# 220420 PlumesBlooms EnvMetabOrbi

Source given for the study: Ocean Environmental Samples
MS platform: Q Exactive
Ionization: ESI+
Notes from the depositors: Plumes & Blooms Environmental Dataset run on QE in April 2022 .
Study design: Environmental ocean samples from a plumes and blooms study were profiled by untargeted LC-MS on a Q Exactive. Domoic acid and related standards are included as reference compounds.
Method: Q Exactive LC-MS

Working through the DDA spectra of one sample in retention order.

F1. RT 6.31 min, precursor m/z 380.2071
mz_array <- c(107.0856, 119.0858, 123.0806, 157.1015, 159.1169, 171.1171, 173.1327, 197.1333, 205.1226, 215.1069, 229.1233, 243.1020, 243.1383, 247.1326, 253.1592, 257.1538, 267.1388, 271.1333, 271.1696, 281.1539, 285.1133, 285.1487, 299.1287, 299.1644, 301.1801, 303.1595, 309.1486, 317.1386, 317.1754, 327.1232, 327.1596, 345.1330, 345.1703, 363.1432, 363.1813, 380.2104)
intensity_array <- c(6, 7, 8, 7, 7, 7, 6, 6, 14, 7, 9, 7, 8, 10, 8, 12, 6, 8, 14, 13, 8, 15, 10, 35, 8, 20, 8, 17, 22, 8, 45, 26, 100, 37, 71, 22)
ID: Ion C20H30NO6+, likely [M+NH4]+ of C20H26O6; structure open.
Peak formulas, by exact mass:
  380.2104 C20H30NO6+ (precursor)
  363.1813 C20H27O6+ loss of NH3
  345.1703 C20H25O5+ loss of H2O + NH3
  327.1596 C20H23O4+ loss of 2 H2O + NH3
  317.1754 C19H25O4+ loss of CH5NO2
  317.1386 C18H21O5+ loss of C2H9NO
  309.1486 C20H21O3+ loss of H9NO3
  303.1595 C18H23O4+ loss of C2H7NO2
  301.1801 C19H25O3+ loss of CH5NO3
  299.1644 C19H23O3+ loss of CH7NO3
  299.1287 C18H19O4+ loss of C2H11NO2
  285.1487 C18H21O3+ loss of C2H9NO3
  285.1133 C17H17O4+ loss of C3H13NO2
  281.1539 C19H21O2+ loss of CH9NO4
  271.1696 C18H23O2+
  271.1333 C17H19O3+
  267.1388 C18H19O2+
  257.1538 C17H21O2+
  253.1592 C18H21O+
  247.1326 C15H19O3+
  243.1383 C16H19O2+
  229.1233 C15H17O2+
  215.1069 C14H15O2+
  205.1226 C13H17O2+
  197.1333 C15H17+
  173.1327 C13H17+
  171.1171 C13H15+
  159.1169 C12H15+
  157.1015 C12H13+
  123.0806 C8H11O+
  119.0858 C9H11+
  107.0856 C8H11+

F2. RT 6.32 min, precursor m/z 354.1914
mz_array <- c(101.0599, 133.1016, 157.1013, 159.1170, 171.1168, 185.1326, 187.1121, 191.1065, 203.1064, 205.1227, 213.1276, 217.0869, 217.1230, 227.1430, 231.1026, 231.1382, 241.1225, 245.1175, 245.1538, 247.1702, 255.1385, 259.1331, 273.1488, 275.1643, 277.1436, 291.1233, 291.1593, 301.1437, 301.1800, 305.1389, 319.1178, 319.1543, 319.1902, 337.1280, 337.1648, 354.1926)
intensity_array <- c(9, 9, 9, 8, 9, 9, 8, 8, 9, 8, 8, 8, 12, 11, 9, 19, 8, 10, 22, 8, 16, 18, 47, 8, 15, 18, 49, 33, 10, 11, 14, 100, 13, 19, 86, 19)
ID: Ion C18H28NO6+, likely [M+NH4]+ of C18H24O6; structure open.
Peak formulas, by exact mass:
  354.1926 C18H28NO6+ (precursor)
  337.1648 C18H25O6+ loss of NH3
  319.1543 C18H23O5+ loss of H2O + NH3
  305.1389 C17H21O5+ loss of CH7NO
  301.1437 C18H21O4+ loss of 2 H2O + NH3
  291.1593 C17H23O4+ loss of CH5NO2
  291.1233 C16H19O5+ loss of C2H9NO
  277.1436 C16H21O4+ loss of C2H7NO2
  275.1643 C17H23O3+ loss of CH5NO3
  273.1488 C17H21O3+ loss of CH7NO3
  259.1331 C16H19O3+ loss of C2H9NO3
  255.1385 C17H19O2+ loss of CH9NO4
  247.1702 C16H23O2+
  245.1538 C16H21O2+
  245.1175 C15H17O3+
  241.1225 C16H17O2+
  231.1382 C15H19O2+
  227.1430 C16H19O+
  217.1230 C14H17O2+
  213.1276 C15H17O+
  205.1227 C13H17O2+
  203.1064 C13H15O2+
  191.1065 C12H15O2+
  187.1121 C13H15O+
  185.1326 C14H17+
  171.1168 C13H15+
  159.1170 C12H15+
  157.1013 C12H13+
  133.1016 C10H13+
  101.0599 C5H9O2+

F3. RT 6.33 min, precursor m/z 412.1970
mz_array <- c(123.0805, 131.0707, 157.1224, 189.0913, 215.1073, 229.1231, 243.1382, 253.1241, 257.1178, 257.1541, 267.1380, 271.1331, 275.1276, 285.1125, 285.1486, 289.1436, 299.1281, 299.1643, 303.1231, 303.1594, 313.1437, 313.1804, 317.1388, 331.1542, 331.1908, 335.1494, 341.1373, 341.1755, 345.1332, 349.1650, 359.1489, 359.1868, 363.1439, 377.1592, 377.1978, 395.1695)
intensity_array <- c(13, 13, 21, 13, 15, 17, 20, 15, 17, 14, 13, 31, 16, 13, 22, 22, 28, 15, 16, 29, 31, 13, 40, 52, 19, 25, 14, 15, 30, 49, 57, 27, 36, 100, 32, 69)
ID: Ion C20H30NO8+, likely [M+NH4]+ of C20H26O8; structure open.
Peak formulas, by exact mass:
  395.1695 C20H27O8+ loss of NH3
  377.1592 C20H25O7+ loss of H2O + NH3
  363.1439 C19H23O7+ loss of CH7NO
  359.1489 C20H23O6+ loss of 2 H2O + NH3
  349.1650 C19H25O6+ loss of CH5NO2
  345.1332 C19H21O6+ loss of CH9NO2
  335.1494 C18H23O6+ loss of C2H7NO2
  331.1542 C19H23O5+ loss of CH7NO3
  317.1388 C18H21O5+ loss of C2H9NO3
  313.1437 C19H21O4+ loss of CH9NO4
  303.1594 C18H23O4+
  303.1231 C17H19O5+
  299.1643 C19H23O3+
  299.1281 C18H19O4+
  289.1436 C17H21O4+
  285.1486 C18H21O3+
  285.1125 C17H17O4+
  275.1276 C16H19O4+
  271.1331 C17H19O3+
  267.1380 C18H19O2+
  257.1541 C17H21O2+
  243.1382 C16H19O2+
  229.1231 C15H17O2+
  215.1073 C14H15O2+
  189.0913 C12H13O2+
  157.1224 C9H17O2+
  131.0707 C6H11O3+
  123.0805 C8H11O+

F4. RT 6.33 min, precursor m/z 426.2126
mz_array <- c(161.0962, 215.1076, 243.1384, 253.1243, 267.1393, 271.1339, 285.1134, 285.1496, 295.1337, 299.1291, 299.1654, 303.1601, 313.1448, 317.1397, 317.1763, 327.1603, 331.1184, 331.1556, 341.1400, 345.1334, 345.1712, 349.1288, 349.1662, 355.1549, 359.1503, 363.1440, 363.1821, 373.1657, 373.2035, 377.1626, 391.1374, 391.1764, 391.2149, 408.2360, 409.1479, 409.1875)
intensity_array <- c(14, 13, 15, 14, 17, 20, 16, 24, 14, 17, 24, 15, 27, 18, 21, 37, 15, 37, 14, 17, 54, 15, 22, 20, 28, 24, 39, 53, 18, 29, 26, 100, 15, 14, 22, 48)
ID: Ion C21H32NO8+, likely [M+NH4]+ of C21H28O8; structure open.
Peak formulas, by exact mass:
  391.1764 C21H27O7+ loss of H2O + NH3
  373.1657 C21H25O6+ loss of 2 H2O + NH3
  363.1440 C19H23O7+ loss of C2H9NO
  359.1503 C20H23O6+ loss of CH9NO2
  355.1549 C21H23O5+ loss of H9NO3
  349.1288 C18H21O7+ loss of C3H11NO
  345.1334 C19H21O6+ loss of C2H11NO2
  331.1184 C18H19O6+ loss of C3H13NO2
  327.1603 C20H23O4+ loss of CH9NO4
  317.1397 C18H21O5+
  313.1448 C19H21O4+
  303.1601 C18H23O4+
  299.1654 C19H23O3+
  299.1291 C18H19O4+
  295.1337 C19H19O3+
  285.1496 C18H21O3+
  243.1384 C16H19O2+
  215.1076 C14H15O2+
  161.0962 C11H13O+

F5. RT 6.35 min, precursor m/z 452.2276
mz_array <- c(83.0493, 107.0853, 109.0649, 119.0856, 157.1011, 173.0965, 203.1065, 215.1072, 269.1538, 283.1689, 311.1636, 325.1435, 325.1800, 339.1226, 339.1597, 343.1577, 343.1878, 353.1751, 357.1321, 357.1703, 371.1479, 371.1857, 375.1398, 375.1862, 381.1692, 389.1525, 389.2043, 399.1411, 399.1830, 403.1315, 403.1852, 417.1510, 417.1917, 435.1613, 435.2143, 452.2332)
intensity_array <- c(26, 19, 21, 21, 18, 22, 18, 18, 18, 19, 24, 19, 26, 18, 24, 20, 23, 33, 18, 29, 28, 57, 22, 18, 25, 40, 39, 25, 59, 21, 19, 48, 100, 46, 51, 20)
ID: Composition C23H34NO8+; not identified further.
Peak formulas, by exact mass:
  452.2332 C23H34NO8+ (precursor)
  417.1917 C23H29O7+ loss of H2O + NH3
  389.2043 C18H31NO8+•
  381.1692 C23H25O5+ loss of H9NO3
  371.1857 C22H27O5+ loss of CH7NO3
  357.1703 C21H25O5+ loss of C2H9NO3
  353.1751 C22H25O4+ loss of CH9NO4
  339.1597 C21H23O4+
  339.1226 C20H19O5+
  325.1800 C21H25O3+
  325.1435 C20H21O4+
  311.1636 C20H23O3+
  283.1689 C19H23O2+
  269.1538 C18H21O2+
  215.1072 C14H15O2+
  203.1065 C13H15O2+
  173.0965 C12H13O+
  157.1011 C12H13+
  119.0856 C9H11+
  109.0649 C7H9O+
  107.0853 C8H11+
  83.0493 C5H7O+

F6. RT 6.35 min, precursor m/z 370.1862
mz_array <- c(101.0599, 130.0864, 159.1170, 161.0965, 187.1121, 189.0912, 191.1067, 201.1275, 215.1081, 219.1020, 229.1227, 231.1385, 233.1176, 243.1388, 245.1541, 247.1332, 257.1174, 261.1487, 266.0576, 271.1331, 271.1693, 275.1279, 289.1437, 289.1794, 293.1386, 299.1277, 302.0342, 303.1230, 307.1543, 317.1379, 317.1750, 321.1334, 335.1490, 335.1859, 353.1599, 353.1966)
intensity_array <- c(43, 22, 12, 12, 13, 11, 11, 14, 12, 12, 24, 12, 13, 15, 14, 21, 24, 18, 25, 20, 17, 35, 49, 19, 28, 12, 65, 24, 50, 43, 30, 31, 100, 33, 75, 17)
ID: Composition C18H28NO7+; not identified further.
Peak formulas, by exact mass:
  353.1599 C18H25O7+ loss of NH3
  335.1490 C18H23O6+ loss of H2O + NH3
  321.1334 C17H21O6+ loss of CH7NO
  317.1379 C18H21O5+ loss of 2 H2O + NH3
  307.1543 C17H23O5+ loss of CH5NO2
  303.1230 C17H19O5+ loss of CH9NO2
  299.1277 C18H19O4+ loss of H9NO3
  293.1386 C16H21O5+ loss of C2H7NO2
  289.1437 C17H21O4+ loss of CH7NO3
  275.1279 C16H19O4+ loss of C2H9NO3
  271.1331 C17H19O3+ loss of CH9NO4
  261.1487 C16H21O3+
  257.1174 C16H17O3+
  247.1332 C15H19O3+
  245.1541 C16H21O2+
  243.1388 C16H19O2+
  233.1176 C14H17O3+
  231.1385 C15H19O2+
  229.1227 C15H17O2+
  219.1020 C13H15O3+
  201.1275 C14H17O+
  191.1067 C12H15O2+
  189.0912 C12H13O2+
  187.1121 C13H15O+
  161.0965 C11H13O+
  159.1170 C12H15+
  101.0599 C5H9O2+

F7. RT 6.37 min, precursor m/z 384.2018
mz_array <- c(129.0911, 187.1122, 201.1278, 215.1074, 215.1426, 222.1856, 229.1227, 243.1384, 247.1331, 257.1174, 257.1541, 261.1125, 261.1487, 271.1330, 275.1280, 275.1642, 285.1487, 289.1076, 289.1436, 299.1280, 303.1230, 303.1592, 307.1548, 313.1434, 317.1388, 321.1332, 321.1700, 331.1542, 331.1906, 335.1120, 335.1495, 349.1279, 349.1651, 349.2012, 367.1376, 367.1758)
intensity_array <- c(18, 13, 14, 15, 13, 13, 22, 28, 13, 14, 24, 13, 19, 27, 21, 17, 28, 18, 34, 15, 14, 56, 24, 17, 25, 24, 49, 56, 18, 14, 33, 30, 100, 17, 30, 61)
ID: Ion C19H30NO7+, likely [M+NH4]+ of C19H26O7; structure open.
Peak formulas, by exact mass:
  367.1758 C19H27O7+ loss of NH3
  349.1651 C19H25O6+ loss of H2O + NH3
  335.1495 C18H23O6+ loss of CH7NO
  331.1542 C19H23O5+ loss of 2 H2O + NH3
  321.1700 C18H25O5+ loss of CH5NO2
  321.1332 C17H21O6+ loss of C2H9NO
  317.1388 C18H21O5+ loss of CH9NO2
  313.1434 C19H21O4+ loss of H9NO3
  307.1548 C17H23O5+ loss of C2H7NO2
  303.1592 C18H23O4+ loss of CH7NO3
  303.1230 C17H19O5+ loss of C2H11NO2
  299.1280 C18H19O4+ loss of CH11NO3
  289.1436 C17H21O4+ loss of C2H9NO3
  289.1076 C16H17O5+ loss of C3H13NO2
  285.1487 C18H21O3+ loss of CH9NO4
  275.1642 C17H23O3+
  275.1280 C16H19O4+
  271.1330 C17H19O3+
  261.1487 C16H21O3+
  257.1541 C17H21O2+
  257.1174 C16H17O3+
  247.1331 C15H19O3+
  243.1384 C16H19O2+
  222.1856 C14H24NO+
  215.1426 C15H19O+
  201.1278 C14H17O+
  187.1122 C13H15O+
  129.0911 C7H13O2+

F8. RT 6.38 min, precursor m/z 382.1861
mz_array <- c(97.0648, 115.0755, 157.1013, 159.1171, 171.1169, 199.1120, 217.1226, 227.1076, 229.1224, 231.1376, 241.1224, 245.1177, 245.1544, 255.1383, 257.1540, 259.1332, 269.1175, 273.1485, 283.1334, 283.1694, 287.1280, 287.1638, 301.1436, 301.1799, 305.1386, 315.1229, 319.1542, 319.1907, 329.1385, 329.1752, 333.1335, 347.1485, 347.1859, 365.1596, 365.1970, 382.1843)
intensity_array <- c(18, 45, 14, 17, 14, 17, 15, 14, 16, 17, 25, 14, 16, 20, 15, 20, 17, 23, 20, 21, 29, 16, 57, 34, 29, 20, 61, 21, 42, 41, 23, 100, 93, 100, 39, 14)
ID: Ion C19H28NO7+, likely [M+NH4]+ of C19H24O7; structure open.
Peak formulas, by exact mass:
  382.1843 C19H28NO7+ (precursor)
  365.1596 C19H25O7+ loss of NH3
  347.1485 C19H23O6+ loss of H2O + NH3
  333.1335 C18H21O6+ loss of CH7NO
  329.1385 C19H21O5+ loss of 2 H2O + NH3
  319.1542 C18H23O5+ loss of CH5NO2
  315.1229 C18H19O5+ loss of CH9NO2
  305.1386 C17H21O5+ loss of C2H7NO2
  301.1436 C18H21O4+ loss of CH7NO3
  287.1638 C18H23O3+ loss of CH5NO4
  287.1280 C17H19O4+ loss of C2H9NO3
  283.1334 C18H19O3+ loss of CH9NO4
  273.1485 C17H21O3+
  269.1175 C17H17O3+
  259.1332 C16H19O3+
  257.1540 C17H21O2+
  255.1383 C17H19O2+
  245.1544 C16H21O2+
  245.1177 C15H17O3+
  241.1224 C16H17O2+
  231.1376 C15H19O2+
  229.1224 C15H17O2+
  217.1226 C14H17O2+
  199.1120 C14H15O+
  171.1169 C13H15+
  159.1171 C12H15+
  157.1013 C12H13+
  115.0755 C6H11O2+
  97.0648 C6H9O+

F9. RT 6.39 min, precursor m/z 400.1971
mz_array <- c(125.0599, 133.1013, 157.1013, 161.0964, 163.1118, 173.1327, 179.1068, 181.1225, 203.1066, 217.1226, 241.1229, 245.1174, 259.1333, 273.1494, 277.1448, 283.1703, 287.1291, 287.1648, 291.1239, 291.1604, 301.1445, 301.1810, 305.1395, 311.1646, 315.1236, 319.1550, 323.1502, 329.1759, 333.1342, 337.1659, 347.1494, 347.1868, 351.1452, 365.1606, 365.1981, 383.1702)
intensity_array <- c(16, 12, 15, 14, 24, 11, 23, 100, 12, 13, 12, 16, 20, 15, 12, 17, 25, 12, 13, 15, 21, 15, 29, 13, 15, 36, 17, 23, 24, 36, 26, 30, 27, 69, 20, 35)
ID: Ion C19H30NO8+, likely [M+NH4]+ of C19H26O8; structure open.
Peak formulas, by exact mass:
  383.1702 C19H27O8+ loss of NH3
  365.1606 C19H25O7+ loss of H2O + NH3
  351.1452 C18H23O7+ loss of CH7NO
  347.1494 C19H23O6+ loss of 2 H2O + NH3
  337.1659 C18H25O6+ loss of CH5NO2
  333.1342 C18H21O6+ loss of CH9NO2
  323.1502 C17H23O6+ loss of C2H7NO2
  319.1550 C18H23O5+ loss of CH7NO3
  315.1236 C18H19O5+ loss of CH11NO3
  305.1395 C17H21O5+ loss of C2H9NO3
  301.1445 C18H21O4+ loss of CH9NO4
  291.1604 C17H23O4+
  291.1239 C16H19O5+
  287.1648 C18H23O3+
  287.1291 C17H19O4+
  277.1448 C16H21O4+
  273.1494 C17H21O3+
  259.1333 C16H19O3+
  241.1229 C16H17O2+
  217.1226 C14H17O2+
  203.1066 C13H15O2+
  181.1225 C11H17O2+
  179.1068 C11H15O2+
  173.1327 C13H17+
  163.1118 C11H15O+
  161.0964 C11H13O+
  157.1013 C12H13+
  133.1013 C10H13+
  125.0599 C7H9O2+

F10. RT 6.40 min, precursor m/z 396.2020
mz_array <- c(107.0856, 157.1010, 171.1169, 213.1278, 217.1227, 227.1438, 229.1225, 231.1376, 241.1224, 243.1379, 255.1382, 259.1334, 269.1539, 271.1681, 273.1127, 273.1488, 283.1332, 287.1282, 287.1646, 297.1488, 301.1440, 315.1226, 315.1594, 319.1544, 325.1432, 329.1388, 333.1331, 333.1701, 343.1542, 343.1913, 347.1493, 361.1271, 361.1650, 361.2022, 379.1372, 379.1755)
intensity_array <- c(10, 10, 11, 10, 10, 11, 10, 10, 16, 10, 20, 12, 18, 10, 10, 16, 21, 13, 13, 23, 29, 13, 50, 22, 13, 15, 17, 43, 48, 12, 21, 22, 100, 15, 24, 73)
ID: Ion C20H30NO7+, likely [M+NH4]+ of C20H26O7; structure open.
Peak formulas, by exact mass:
  379.1755 C20H27O7+ loss of NH3
  361.1650 C20H25O6+ loss of H2O + NH3
  347.1493 C19H23O6+ loss of CH7NO
  343.1542 C20H23O5+ loss of 2 H2O + NH3
  333.1701 C19H25O5+ loss of CH5NO2
  333.1331 C18H21O6+ loss of C2H9NO
  329.1388 C19H21O5+ loss of CH9NO2
  325.1432 C20H21O4+ loss of H9NO3
  319.1544 C18H23O5+ loss of C2H7NO2
  315.1594 C19H23O4+ loss of CH7NO3
  315.1226 C18H19O5+ loss of C2H11NO2
  301.1440 C18H21O4+ loss of C2H9NO3
  297.1488 C19H21O3+ loss of CH9NO4
  287.1646 C18H23O3+
  287.1282 C17H19O4+
  283.1332 C18H19O3+
  273.1488 C17H21O3+
  269.1539 C18H21O2+
  259.1334 C16H19O3+
  255.1382 C17H19O2+
  243.1379 C16H19O2+
  231.1376 C15H19O2+
  229.1225 C15H17O2+
  227.1438 C16H19O+
  217.1227 C14H17O2+
  213.1278 C15H17O+
  171.1169 C13H15+
  157.1010 C12H13+
  107.0856 C8H11+

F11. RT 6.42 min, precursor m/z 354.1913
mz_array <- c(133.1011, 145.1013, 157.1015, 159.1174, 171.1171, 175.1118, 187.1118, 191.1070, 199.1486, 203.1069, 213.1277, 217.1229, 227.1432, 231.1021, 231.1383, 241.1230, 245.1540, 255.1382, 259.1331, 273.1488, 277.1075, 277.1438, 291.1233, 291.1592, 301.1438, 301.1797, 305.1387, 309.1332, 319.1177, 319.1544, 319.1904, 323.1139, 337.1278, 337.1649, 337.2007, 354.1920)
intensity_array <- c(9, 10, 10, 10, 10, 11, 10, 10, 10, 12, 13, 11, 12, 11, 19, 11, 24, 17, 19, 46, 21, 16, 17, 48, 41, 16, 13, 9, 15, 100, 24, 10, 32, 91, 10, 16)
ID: Ion C18H28NO6+, likely [M+NH4]+ of C18H24O6; structure open.
Peak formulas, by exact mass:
  354.1920 C18H28NO6+ (precursor)
  337.1649 C18H25O6+ loss of NH3
  319.1544 C18H23O5+ loss of H2O + NH3
  309.1332 C16H21O6+ loss of C2H7N
  305.1387 C17H21O5+ loss of CH7NO
  301.1438 C18H21O4+ loss of 2 H2O + NH3
  291.1592 C17H23O4+ loss of CH5NO2
  291.1233 C16H19O5+ loss of C2H9NO
  277.1438 C16H21O4+ loss of C2H7NO2
  277.1075 C15H17O5+ loss of C3H11NO
  273.1488 C17H21O3+ loss of CH7NO3
  259.1331 C16H19O3+ loss of C2H9NO3
  255.1382 C17H19O2+ loss of CH9NO4
  245.1540 C16H21O2+
  241.1230 C16H17O2+
  231.1383 C15H19O2+
  227.1432 C16H19O+
  217.1229 C14H17O2+
  213.1277 C15H17O+
  203.1069 C13H15O2+
  199.1486 C15H19+
  191.1070 C12H15O2+
  187.1118 C13H15O+
  175.1118 C12H15O+
  171.1171 C13H15+
  159.1174 C12H15+
  157.1015 C12H13+
  145.1013 C11H13+
  133.1011 C10H13+

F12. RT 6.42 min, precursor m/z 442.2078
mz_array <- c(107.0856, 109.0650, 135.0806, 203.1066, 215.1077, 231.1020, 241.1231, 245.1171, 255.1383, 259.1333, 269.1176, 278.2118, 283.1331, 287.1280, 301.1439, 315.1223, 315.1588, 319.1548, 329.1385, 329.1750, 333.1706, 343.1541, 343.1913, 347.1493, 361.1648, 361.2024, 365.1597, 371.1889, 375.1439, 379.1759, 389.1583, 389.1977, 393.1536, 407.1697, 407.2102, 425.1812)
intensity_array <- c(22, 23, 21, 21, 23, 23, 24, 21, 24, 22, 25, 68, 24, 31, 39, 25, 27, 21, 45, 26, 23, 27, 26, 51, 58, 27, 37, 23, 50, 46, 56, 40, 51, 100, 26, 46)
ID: Composition C21H32NO9+; not identified further.
Peak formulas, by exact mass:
  425.1812 C21H29O9+ loss of NH3
  407.1697 C21H27O8+ loss of H2O + NH3
  379.1759 C20H27O7+ loss of CH5NO2
  375.1439 C20H23O7+ loss of CH9NO2
  365.1597 C19H25O7+ loss of C2H7NO2
  361.1648 C20H25O6+ loss of CH7NO3
  347.1493 C19H23O6+ loss of C2H9NO3
  343.1541 C20H23O5+ loss of CH9NO4
  333.1706 C19H25O5+
  329.1750 C20H25O4+
  329.1385 C19H21O5+
  319.1548 C18H23O5+
  315.1588 C19H23O4+
  315.1223 C18H19O5+
  301.1439 C18H21O4+
  283.1331 C18H19O3+
  278.2118 C17H28NO2+
  259.1333 C16H19O3+
  245.1171 C15H17O3+
  241.1231 C16H17O2+
  231.1020 C14H15O3+
  215.1077 C14H15O2+
  203.1066 C13H15O2+
  135.0806 C9H11O+
  109.0650 C7H9O+
  107.0856 C8H11+

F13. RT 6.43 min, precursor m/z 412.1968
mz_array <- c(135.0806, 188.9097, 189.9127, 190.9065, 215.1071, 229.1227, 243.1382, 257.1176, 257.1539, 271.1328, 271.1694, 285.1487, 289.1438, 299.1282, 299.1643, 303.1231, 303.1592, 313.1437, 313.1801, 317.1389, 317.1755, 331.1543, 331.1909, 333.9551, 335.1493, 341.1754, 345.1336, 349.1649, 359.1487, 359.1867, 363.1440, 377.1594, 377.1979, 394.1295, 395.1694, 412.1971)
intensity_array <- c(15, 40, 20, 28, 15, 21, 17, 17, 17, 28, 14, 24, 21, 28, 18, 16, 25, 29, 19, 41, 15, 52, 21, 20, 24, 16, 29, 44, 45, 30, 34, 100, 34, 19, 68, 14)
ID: Ion C20H30NO8+, likely [M+NH4]+ of C20H26O8; structure open.
Peak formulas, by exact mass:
  412.1971 C20H30NO8+ (precursor)
  395.1694 C20H27O8+ loss of NH3
  377.1594 C20H25O7+ loss of H2O + NH3
  363.1440 C19H23O7+ loss of CH7NO
  359.1487 C20H23O6+ loss of 2 H2O + NH3
  349.1649 C19H25O6+ loss of CH5NO2
  345.1336 C19H21O6+ loss of CH9NO2
  335.1493 C18H23O6+ loss of C2H7NO2
  331.1543 C19H23O5+ loss of CH7NO3
  317.1755 C19H25O4+ loss of CH5NO4
  317.1389 C18H21O5+ loss of C2H9NO3
  313.1437 C19H21O4+ loss of CH9NO4
  303.1592 C18H23O4+
  303.1231 C17H19O5+
  299.1643 C19H23O3+
  299.1282 C18H19O4+
  289.1438 C17H21O4+
  285.1487 C18H21O3+
  271.1694 C18H23O2+
  271.1328 C17H19O3+
  257.1539 C17H21O2+
  243.1382 C16H19O2+
  229.1227 C15H17O2+
  215.1071 C14H15O2+
  135.0806 C9H11O+

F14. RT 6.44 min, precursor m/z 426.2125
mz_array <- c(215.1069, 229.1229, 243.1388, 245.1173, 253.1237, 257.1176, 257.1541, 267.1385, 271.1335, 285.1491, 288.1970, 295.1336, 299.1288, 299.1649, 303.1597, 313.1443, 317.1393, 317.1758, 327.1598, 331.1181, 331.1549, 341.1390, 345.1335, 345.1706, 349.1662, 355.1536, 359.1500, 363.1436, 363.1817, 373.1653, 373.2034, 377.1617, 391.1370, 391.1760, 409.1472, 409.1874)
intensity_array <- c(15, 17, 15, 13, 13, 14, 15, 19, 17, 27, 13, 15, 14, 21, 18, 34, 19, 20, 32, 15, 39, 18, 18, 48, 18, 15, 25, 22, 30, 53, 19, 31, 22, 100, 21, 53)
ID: Ion C21H32NO8+, likely [M+NH4]+ of C21H28O8; structure open.
Peak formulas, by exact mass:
  391.1760 C21H27O7+ loss of H2O + NH3
  373.1653 C21H25O6+ loss of 2 H2O + NH3
  363.1817 C20H27O6+ loss of CH5NO2
  363.1436 C19H23O7+ loss of C2H9NO
  359.1500 C20H23O6+ loss of CH9NO2
  355.1536 C21H23O5+ loss of H9NO3
  345.1706 C20H25O5+ loss of CH7NO3
  345.1335 C19H21O6+ loss of C2H11NO2
  341.1390 C20H21O5+ loss of CH11NO3
  331.1549 C19H23O5+ loss of C2H9NO3
  331.1181 C18H19O6+ loss of C3H13NO2
  327.1598 C20H23O4+ loss of CH9NO4
  317.1758 C19H25O4+
  317.1393 C18H21O5+
  313.1443 C19H21O4+
  303.1597 C18H23O4+
  299.1649 C19H23O3+
  299.1288 C18H19O4+
  295.1336 C19H19O3+
  288.1970 C18H26NO2+
  285.1491 C18H21O3+
  267.1385 C18H19O2+
  257.1541 C17H21O2+
  245.1173 C15H17O3+
  243.1388 C16H19O2+
  229.1229 C15H17O2+
  215.1069 C14H15O2+

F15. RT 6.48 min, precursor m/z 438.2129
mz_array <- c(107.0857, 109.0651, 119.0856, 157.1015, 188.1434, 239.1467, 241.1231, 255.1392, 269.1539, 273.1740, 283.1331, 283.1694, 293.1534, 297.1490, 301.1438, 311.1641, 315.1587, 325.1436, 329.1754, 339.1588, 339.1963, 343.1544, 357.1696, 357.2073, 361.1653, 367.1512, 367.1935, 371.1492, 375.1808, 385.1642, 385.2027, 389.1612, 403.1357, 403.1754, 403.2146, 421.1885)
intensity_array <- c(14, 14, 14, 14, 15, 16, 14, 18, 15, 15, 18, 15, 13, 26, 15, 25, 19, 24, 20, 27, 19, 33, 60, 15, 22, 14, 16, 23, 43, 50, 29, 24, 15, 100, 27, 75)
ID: Ion C22H32NO8+, likely [M+NH4]+ of C22H28O8; structure open.
Peak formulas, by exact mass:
  403.1754 C22H27O7+ loss of H2O + NH3
  385.1642 C22H25O6+ loss of 2 H2O + NH3
  375.1808 C21H27O6+ loss of CH5NO2
  371.1492 C21H23O6+ loss of CH9NO2
  361.1653 C20H25O6+ loss of C2H7NO2
  357.1696 C21H25O5+ loss of CH7NO3
  343.1544 C20H23O5+ loss of C2H9NO3
  339.1588 C21H23O4+ loss of CH9NO4
  329.1754 C20H25O4+
  325.1436 C20H21O4+
  315.1587 C19H23O4+
  311.1641 C20H23O3+
  301.1438 C18H21O4+
  297.1490 C19H21O3+
  293.1534 C20H21O2+
  283.1694 C19H23O2+
  269.1539 C18H21O2+
  255.1392 C17H19O2+
  241.1231 C16H17O2+
  188.1434 C13H18N+
  157.1015 C12H13+
  119.0856 C9H11+
  109.0651 C7H9O+
  107.0857 C8H11+

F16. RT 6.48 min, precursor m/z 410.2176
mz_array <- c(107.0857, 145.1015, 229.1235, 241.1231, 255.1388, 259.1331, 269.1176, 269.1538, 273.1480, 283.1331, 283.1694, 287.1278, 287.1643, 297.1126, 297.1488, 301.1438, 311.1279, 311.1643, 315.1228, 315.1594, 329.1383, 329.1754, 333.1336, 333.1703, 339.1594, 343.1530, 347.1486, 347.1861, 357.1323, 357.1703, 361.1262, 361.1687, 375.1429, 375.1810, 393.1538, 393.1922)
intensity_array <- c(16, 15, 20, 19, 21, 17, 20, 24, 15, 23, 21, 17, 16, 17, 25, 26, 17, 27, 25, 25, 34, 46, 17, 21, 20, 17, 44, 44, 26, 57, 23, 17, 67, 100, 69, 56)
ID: Ion C21H32NO7+, likely [M+NH4]+ of C21H28O7; structure open.
Peak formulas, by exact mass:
  393.1922 C21H29O7+ loss of NH3
  375.1810 C21H27O6+ loss of H2O + NH3
  357.1703 C21H25O5+ loss of 2 H2O + NH3
  347.1861 C20H27O5+ loss of CH5NO2
  347.1486 C19H23O6+ loss of C2H9NO
  339.1594 C21H23O4+ loss of H9NO3
  333.1703 C19H25O5+ loss of C2H7NO2
  333.1336 C18H21O6+ loss of C3H11NO
  329.1754 C20H25O4+ loss of CH7NO3
  329.1383 C19H21O5+ loss of C2H11NO2
  315.1594 C19H23O4+ loss of C2H9NO3
  315.1228 C18H19O5+ loss of C3H13NO2
  311.1643 C20H23O3+ loss of CH9NO4
  311.1279 C19H19O4+ loss of C2H13NO3
  301.1438 C18H21O4+
  297.1488 C19H21O3+
  297.1126 C18H17O4+
  287.1643 C18H23O3+
  283.1694 C19H23O2+
  283.1331 C18H19O3+
  273.1480 C17H21O3+
  269.1538 C18H21O2+
  259.1331 C16H19O3+
  229.1235 C15H17O2+
  145.1015 C11H13+
  107.0857 C8H11+

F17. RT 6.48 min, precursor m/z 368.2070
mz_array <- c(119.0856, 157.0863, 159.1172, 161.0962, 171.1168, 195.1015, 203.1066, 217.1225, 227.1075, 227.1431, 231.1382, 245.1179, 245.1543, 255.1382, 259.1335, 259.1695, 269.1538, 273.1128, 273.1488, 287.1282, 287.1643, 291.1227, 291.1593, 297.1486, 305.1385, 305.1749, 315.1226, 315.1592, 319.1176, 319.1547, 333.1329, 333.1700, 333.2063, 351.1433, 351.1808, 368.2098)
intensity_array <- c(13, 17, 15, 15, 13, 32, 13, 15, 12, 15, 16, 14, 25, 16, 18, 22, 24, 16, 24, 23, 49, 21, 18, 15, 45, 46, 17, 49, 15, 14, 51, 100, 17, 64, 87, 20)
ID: Ion C19H30NO6+, likely [M+NH4]+ of C19H26O6; structure open.
Peak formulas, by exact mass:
  368.2098 C19H30NO6+ (precursor)
  351.1808 C19H27O6+ loss of NH3
  333.1700 C19H25O5+ loss of H2O + NH3
  319.1547 C18H23O5+ loss of CH7NO
  315.1592 C19H23O4+ loss of 2 H2O + NH3
  305.1749 C18H25O4+ loss of CH5NO2
  305.1385 C17H21O5+ loss of C2H9NO
  297.1486 C19H21O3+ loss of H9NO3
  291.1593 C17H23O4+ loss of C2H7NO2
  291.1227 C16H19O5+ loss of C3H11NO
  287.1643 C18H23O3+ loss of CH7NO3
  287.1282 C17H19O4+ loss of C2H11NO2
  273.1488 C17H21O3+ loss of C2H9NO3
  273.1128 C16H17O4+ loss of C3H13NO2
  269.1538 C18H21O2+ loss of CH9NO4
  259.1695 C17H23O2+
  259.1335 C16H19O3+
  255.1382 C17H19O2+
  245.1543 C16H21O2+
  231.1382 C15H19O2+
  227.1431 C16H19O+
  217.1225 C14H17O2+
  203.1066 C13H15O2+
  195.1015 C11H15O3+
  171.1168 C13H15+
  161.0962 C11H13O+
  159.1172 C12H15+
  157.0863 C8H13O3+
  119.0856 C9H11+

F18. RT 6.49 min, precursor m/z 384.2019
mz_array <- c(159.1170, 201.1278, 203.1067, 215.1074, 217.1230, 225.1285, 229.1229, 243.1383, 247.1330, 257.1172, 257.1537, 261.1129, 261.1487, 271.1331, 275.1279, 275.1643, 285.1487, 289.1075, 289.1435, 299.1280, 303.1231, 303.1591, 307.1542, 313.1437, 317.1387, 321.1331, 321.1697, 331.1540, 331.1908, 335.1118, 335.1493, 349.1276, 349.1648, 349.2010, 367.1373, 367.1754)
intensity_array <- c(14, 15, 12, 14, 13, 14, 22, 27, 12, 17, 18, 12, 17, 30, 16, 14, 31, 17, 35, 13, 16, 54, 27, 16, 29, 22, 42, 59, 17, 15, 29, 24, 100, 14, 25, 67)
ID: Ion C19H30NO7+, likely [M+NH4]+ of C19H26O7; structure open.
Peak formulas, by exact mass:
  367.1754 C19H27O7+ loss of NH3
  349.1648 C19H25O6+ loss of H2O + NH3
  335.1493 C18H23O6+ loss of CH7NO
  331.1540 C19H23O5+ loss of 2 H2O + NH3
  321.1697 C18H25O5+ loss of CH5NO2
  321.1331 C17H21O6+ loss of C2H9NO
  317.1387 C18H21O5+ loss of CH9NO2
  313.1437 C19H21O4+ loss of H9NO3
  307.1542 C17H23O5+ loss of C2H7NO2
  303.1591 C18H23O4+ loss of CH7NO3
  303.1231 C17H19O5+ loss of C2H11NO2
  299.1280 C18H19O4+ loss of CH11NO3
  289.1435 C17H21O4+ loss of C2H9NO3
  289.1075 C16H17O5+ loss of C3H13NO2
  285.1487 C18H21O3+ loss of CH9NO4
  275.1643 C17H23O3+
  275.1279 C16H19O4+
  271.1331 C17H19O3+
  261.1487 C16H21O3+
  257.1537 C17H21O2+
  257.1172 C16H17O3+
  247.1330 C15H19O3+
  243.1383 C16H19O2+
  225.1285 C16H17O+
  217.1230 C14H17O2+
  203.1067 C13H15O2+
  201.1278 C14H17O+
  159.1170 C12H15+
